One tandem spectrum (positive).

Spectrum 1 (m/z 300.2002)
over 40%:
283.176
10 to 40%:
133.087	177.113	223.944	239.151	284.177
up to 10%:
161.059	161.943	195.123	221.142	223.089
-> Best structure, with high confidence: Hexaethylene glycol, OCCOCCOCCOCCOCCOCCO (C12H26O7, [M+NH4]+). Likely class: Organooxygen compounds. tR 68 s.
Annotated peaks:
- 133.087 C6H13O3+
- 195.123 C8H19O5+
- 283.176 C12H27O7+ loss of NH3
Possible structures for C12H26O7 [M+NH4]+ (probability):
- Hexaethylene glycol, OCCOCCOCCOCCOCCOCCO (91%)
- other (9%)

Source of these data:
Organism or sample type: Cyanobacteria
Instrument: maXis
Study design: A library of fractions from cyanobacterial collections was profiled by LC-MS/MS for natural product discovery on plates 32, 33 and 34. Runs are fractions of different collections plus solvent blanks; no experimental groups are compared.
Data set: Cyanobacteria Plate 32 33 34
